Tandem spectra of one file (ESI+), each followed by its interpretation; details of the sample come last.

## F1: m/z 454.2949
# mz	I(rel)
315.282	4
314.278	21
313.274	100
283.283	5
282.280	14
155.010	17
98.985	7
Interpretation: Fragments are those of a lysophosphatidylethanolamine. Mass fits LPE 16:0, C21H44NO7P, as [M+H]+. tR 6.5 min.
Peak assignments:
m/z 313.274 C19H37O3+ loss of C2H8NO4P
m/z 282.280 C18H36NO+ loss of C3H9O6P
m/z 155.010 C3H8O5P+
m/z 98.985 H4O4P+

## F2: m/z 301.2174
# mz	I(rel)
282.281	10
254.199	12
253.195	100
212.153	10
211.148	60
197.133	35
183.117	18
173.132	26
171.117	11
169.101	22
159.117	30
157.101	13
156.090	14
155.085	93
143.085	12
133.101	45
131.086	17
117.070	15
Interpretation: The ion is C20H29O2+. tR 6.2 min.
Peak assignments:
m/z 253.195 C19H25+ loss of CH4O2
m/z 211.148 C16H19+ loss of C4H10O2
m/z 197.133 C15H17+ loss of C5H12O2
m/z 183.117 C14H15+ loss of C6H14O2
m/z 173.132 C13H17+ loss of C7H12O2
m/z 171.117 C13H15+ loss of C7H14O2
m/z 169.101 C13H13+ loss of C7H16O2
m/z 159.117 C12H15+ loss of C8H14O2
m/z 157.101 C12H13+ loss of C8H16O2
m/z 155.085 C12H11+ loss of C8H18O2
m/z 143.085 C11H11+ loss of C9H18O2
m/z 133.101 C10H13+ loss of C10H16O2
m/z 131.086 C10H11+ loss of C10H18O2
m/z 117.070 C9H9+ loss of C11H20O2

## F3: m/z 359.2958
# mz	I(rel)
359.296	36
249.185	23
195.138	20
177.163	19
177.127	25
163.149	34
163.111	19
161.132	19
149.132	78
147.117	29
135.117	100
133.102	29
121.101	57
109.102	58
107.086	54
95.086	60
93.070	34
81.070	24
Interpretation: The ion is C24H39O2+. tR 7.0 min.
Peak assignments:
m/z 359.296 C24H39O2+ (precursor)
m/z 249.185 C16H25O2+ loss of C8H14
m/z 195.138 C12H19O2+ loss of C12H20
m/z 177.163 C13H21+ loss of C11H18O2
m/z 177.127 C12H17O+ loss of C12H22O
m/z 163.149 C12H19+ loss of C12H20O2
m/z 163.111 C11H15O+ loss of C13H24O
m/z 161.132 C12H17+ loss of C12H22O2
m/z 149.132 C11H17+
m/z 147.117 C11H15+
m/z 135.117 C10H15+
m/z 133.102 C10H13+
m/z 121.101 C9H13+
m/z 109.102 C8H13+
m/z 107.086 C8H11+
m/z 95.086 C7H11+
m/z 93.070 C7H9+
m/z 81.070 C6H9+

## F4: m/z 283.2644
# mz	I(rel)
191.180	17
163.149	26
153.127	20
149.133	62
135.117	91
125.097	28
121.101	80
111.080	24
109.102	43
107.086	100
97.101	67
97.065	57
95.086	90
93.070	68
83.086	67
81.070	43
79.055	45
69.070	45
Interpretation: Likely formula C18H34O2 ([M+H]+, ion C18H35O2+). tR 7.2 min.
Peak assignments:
m/z 153.127 C10H17O+ loss of C8H18O
m/z 149.133 C11H17+ loss of C7H18O2
m/z 135.117 C10H15+ loss of C8H20O2
m/z 125.097 C8H13O+ loss of C10H22O
m/z 121.101 C9H13+ loss of C9H22O2
m/z 111.080 C7H11O+ loss of C11H24O
m/z 109.102 C8H13+ loss of C10H22O2
m/z 107.086 C8H11+ loss of C10H24O2
m/z 97.101 C7H13+ loss of C11H22O2
m/z 97.065 C6H9O+ loss of C12H26O
m/z 95.086 C7H11+ loss of C11H24O2
m/z 93.070 C7H9+ loss of C11H26O2
m/z 83.086 C6H11+
m/z 81.070 C6H9+
m/z 79.055 C6H7+
m/z 69.070 C5H9+

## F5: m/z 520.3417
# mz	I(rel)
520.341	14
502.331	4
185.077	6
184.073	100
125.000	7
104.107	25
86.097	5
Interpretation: [M+H]+ of LPC 18:2, C26H50NO7P (rule-based lipid annotation). Double-bond position and branching are not determined. tR 6.4 min.
Peak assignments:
m/z 520.341 C26H51NO7P+ (precursor)
m/z 502.331 C26H49NO6P+ loss of H2O
m/z 184.073 C5H15NO4P+
m/z 125.000 C2H6O4P+
m/z 104.107 C5H14NO+
m/z 86.097 C5H12N+

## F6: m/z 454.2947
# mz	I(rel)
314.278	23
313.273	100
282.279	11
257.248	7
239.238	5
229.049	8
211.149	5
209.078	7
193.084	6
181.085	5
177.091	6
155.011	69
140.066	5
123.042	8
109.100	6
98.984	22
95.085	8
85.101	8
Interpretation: Level 3: LPE 16:0 | C21H44NO7P | [M+H]+. Branching and the place of the chain on the backbone are not determined. tR 6.4 min.
Peak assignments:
m/z 313.273 C19H37O3+ loss of C2H8NO4P
m/z 282.279 C18H36NO+ loss of C3H9O6P
m/z 257.248 C16H33O2+ loss of C5H12NO5P
m/z 239.238 C16H31O+
m/z 211.149 C16H19+
m/z 181.085 C10H13O3+
m/z 177.091 C11H13O2+
m/z 109.100 C8H13+
m/z 98.984 H4O4P+
m/z 95.085 C7H11+
m/z 85.101 C6H13+

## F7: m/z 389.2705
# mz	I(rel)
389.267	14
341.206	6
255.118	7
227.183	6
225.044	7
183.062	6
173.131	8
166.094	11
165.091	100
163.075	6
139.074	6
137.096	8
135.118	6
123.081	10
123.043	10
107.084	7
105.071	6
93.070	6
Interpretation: Best ion formula, uncertain: C24H37O4+. tR 7.0 min.
Peak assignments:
m/z 389.267 C24H37O4+ (precursor)
m/z 173.131 C13H17+
m/z 165.091 C10H13O2+
m/z 163.075 C10H11O2+
m/z 139.074 C8H11O2+
m/z 137.096 C9H13O+
m/z 135.118 C10H15+
m/z 123.081 C8H11O+
m/z 123.043 C7H7O2+
m/z 107.084 C8H11+
m/z 105.071 C8H9+
m/z 93.070 C7H9+

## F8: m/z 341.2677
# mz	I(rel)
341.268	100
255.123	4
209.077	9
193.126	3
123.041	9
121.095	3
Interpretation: No annotation. tR 7.4 min.

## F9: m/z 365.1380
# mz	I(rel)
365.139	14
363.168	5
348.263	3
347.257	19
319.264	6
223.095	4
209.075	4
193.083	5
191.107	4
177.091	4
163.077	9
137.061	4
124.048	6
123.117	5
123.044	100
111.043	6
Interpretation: Not annotated. tR 6.8 min.

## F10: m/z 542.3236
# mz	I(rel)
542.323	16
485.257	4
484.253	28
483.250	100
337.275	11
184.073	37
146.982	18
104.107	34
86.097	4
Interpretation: Likely formula C26H50NO7P ([M+Na]+, ion C26H50NNaO7P+). tR 6.4 min.
Peak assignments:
m/z 542.323 C26H50NNaO7P+ (precursor)
m/z 483.250 C23H41NaO7P+ loss of C3H9N
m/z 337.275 C21H37O3+
m/z 146.982 C2H5NaO4P+
m/z 104.107 C5H14NO+
m/z 86.097 C5H12N+

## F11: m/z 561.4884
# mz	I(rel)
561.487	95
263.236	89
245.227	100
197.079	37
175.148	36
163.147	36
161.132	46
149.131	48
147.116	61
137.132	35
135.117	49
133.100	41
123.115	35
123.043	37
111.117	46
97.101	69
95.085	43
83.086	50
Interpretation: The ion is C36H65O4+. tR 8.0 min.
Peak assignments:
m/z 561.487 C36H65O4+ (precursor)
m/z 263.236 C18H31O+
m/z 245.227 C18H29+
m/z 197.079 C10H13O4+
m/z 175.148 C13H19+
m/z 163.147 C12H19+
m/z 161.132 C12H17+
m/z 149.131 C11H17+
m/z 147.116 C11H15+
m/z 137.132 C10H17+
m/z 135.117 C10H15+
m/z 133.100 C10H13+
m/z 123.115 C9H15+
m/z 123.043 C7H7O2+
m/z 111.117 C8H15+
m/z 97.101 C7H13+
m/z 95.085 C7H11+
m/z 83.086 C6H11+

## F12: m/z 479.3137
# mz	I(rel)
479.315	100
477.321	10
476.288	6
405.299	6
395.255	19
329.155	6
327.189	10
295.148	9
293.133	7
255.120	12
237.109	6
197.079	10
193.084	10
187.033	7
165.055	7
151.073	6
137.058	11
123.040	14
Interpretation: No confident match or formula. tR 7.6 min.

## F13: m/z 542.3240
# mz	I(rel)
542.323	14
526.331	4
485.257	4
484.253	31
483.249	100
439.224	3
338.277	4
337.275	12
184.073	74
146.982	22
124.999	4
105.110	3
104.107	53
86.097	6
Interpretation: Likely formula C26H50NO7P ([M+Na]+, ion C26H50NNaO7P+). tR 6.4 min.
Peak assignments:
m/z 542.323 C26H50NNaO7P+ (precursor)
m/z 483.249 C23H41NaO7P+ loss of C3H9N
m/z 337.275 C21H37O3+
m/z 146.982 C2H5NaO4P+
m/z 104.107 C5H14NO+
m/z 86.097 C5H12N+

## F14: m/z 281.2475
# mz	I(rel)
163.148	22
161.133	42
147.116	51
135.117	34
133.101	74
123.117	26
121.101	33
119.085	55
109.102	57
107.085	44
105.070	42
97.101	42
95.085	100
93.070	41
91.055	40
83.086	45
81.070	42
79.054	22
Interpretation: The ion is C18H33O2+. tR 8.0 min.
Peak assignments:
m/z 163.148 C12H19+ loss of C6H14O2
m/z 147.116 C11H15+ loss of C7H18O2
m/z 135.117 C10H15+ loss of C8H18O2
m/z 133.101 C10H13+ loss of C8H20O2
m/z 123.117 C9H15+ loss of C9H18O2
m/z 121.101 C9H13+ loss of C9H20O2
m/z 119.085 C9H11+ loss of C9H22O2
m/z 109.102 C8H13+ loss of C10H20O2
m/z 107.085 C8H11+ loss of C10H22O2
m/z 105.070 C8H9+ loss of C10H24O2
m/z 97.101 C7H13+ loss of C11H20O2
m/z 95.085 C7H11+ loss of C11H22O2
m/z 93.070 C7H9+ loss of C11H24O2
m/z 91.055 C7H7+ loss of C11H26O2
m/z 83.086 C6H11+ loss of C12H22O2
m/z 81.070 C6H9+
m/z 79.054 C6H7+

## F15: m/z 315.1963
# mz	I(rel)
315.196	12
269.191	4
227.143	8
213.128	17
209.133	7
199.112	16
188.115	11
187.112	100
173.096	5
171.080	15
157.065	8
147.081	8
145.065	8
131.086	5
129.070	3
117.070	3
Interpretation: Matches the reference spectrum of 1,4a-dimethyl-9-oxo-7-propan-2-yl-3,4,10,10a-tetrahydro-2H-phenanthrene-1-carboxylic acid. Formula C20H26O3, ion [M+H]+, structure CC(C)c1ccc2c(c1)C(=O)CC1C(C)(C(=O)O)CCCC21C. tR 6.3 min.
Peak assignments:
m/z 315.196 C20H27O3+ (precursor)
m/z 269.191 C19H25O+ loss of CH2O2
m/z 227.143 C16H19O+ loss of C4H8O2
m/z 213.128 C15H17O+ loss of C5H10O2
m/z 209.133 C16H17+ loss of C4H10O3
m/z 199.112 C14H15O+ loss of C6H12O2
m/z 187.112 C13H15O+ loss of C7H12O2
m/z 173.096 C12H13O+ loss of C8H14O2
m/z 171.080 C12H11O+ loss of C8H16O2
m/z 157.065 C11H9O+ loss of C9H18O2
m/z 147.081 C10H11O+ loss of C10H16O2
m/z 145.065 C10H9O+ loss of C10H18O2
m/z 131.086 C10H11+ loss of C10H16O3
m/z 129.070 C10H9+ loss of C10H18O3
m/z 117.070 C9H9+ loss of C11H18O3

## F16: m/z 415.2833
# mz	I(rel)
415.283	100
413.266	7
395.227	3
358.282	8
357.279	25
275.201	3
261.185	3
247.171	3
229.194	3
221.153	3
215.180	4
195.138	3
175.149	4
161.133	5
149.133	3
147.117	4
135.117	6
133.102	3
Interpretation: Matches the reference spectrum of Deoxycholic acid. Formula C24H40O4, ion [M+Na]+, structure CC(CCC(=O)O)C1CCC2C3CCC4CC(O)CCC4(C)C3CC(O)C12C. The isomer ChenoDeoxyCholic acid (CC(CCC(=O)O)C1CCC2C3C(O)CC4CC(O)CCC4(C)C3CCC12C) fits about as well. tR 6.1 min.
Peak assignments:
m/z 415.283 C24H40NaO4+ (precursor)
m/z 275.201 C18H27O2+ loss of C6H13NaO2
m/z 247.171 C16H23O2+ loss of C8H17NaO2
m/z 221.153 C14H21O2+ loss of C10H19NaO2
m/z 215.180 C16H23+
m/z 195.138 C12H19O2+
m/z 175.149 C13H19+
m/z 161.133 C12H17+
m/z 149.133 C11H17+
m/z 147.117 C11H15+
m/z 135.117 C10H15+
m/z 133.102 C10H13+

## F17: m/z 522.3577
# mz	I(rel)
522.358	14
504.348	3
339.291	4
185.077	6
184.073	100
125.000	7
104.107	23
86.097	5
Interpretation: [M+H]+ of LPC 18:1, C26H52NO7P (rule-based lipid annotation). tR 6.8 min.
Peak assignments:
m/z 522.358 C26H53NO7P+ (precursor)
m/z 184.073 C5H15NO4P+
m/z 125.000 C2H6O4P+
m/z 104.107 C5H14NO+
m/z 86.097 C5H12N+

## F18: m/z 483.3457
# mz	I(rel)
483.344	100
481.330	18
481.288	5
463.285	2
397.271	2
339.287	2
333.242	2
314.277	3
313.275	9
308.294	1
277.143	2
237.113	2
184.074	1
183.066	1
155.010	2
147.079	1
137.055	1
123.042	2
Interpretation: Not annotated. tR 6.6 min.

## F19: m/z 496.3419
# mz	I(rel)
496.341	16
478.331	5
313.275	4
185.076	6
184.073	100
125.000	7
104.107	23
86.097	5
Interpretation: Level 3: LPC 16:0 | C24H50NO7P | [M+H]+. tR 6.6 min.
Peak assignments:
m/z 496.341 C24H51NO7P+ (precursor)
m/z 478.331 C24H49NO6P+ loss of H2O
m/z 313.275 C19H37O3+ loss of C5H14NO4P
m/z 184.073 C5H15NO4P+
m/z 125.000 C2H6O4P+
m/z 104.107 C5H14NO+
m/z 86.097 C5H12N+

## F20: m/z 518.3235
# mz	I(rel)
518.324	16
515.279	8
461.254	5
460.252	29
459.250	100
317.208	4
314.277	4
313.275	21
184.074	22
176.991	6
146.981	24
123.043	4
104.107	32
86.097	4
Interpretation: C24H50NO7P, [M+Na]+: LPC 16:0 or an isomer (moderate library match). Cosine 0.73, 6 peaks. tR 6.6 min.
Peak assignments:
m/z 518.324 C24H50NNaO7P+ (precursor)
m/z 459.250 C21H41NaO7P+ loss of C3H9N
m/z 313.275 C19H37O3+
m/z 176.991 C3H7NaO5P+
m/z 146.981 C2H5NaO4P+
m/z 104.107 C5H14NO+
m/z 86.097 C5H12N+

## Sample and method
Sample origin: Mus musculus
Instrument: maXis
Preparation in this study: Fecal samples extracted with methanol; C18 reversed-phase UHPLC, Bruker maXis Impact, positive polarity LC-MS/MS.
Material: feces
Method: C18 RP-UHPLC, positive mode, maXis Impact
Extract: methanol
Dataset: SEED Mouse Fecal
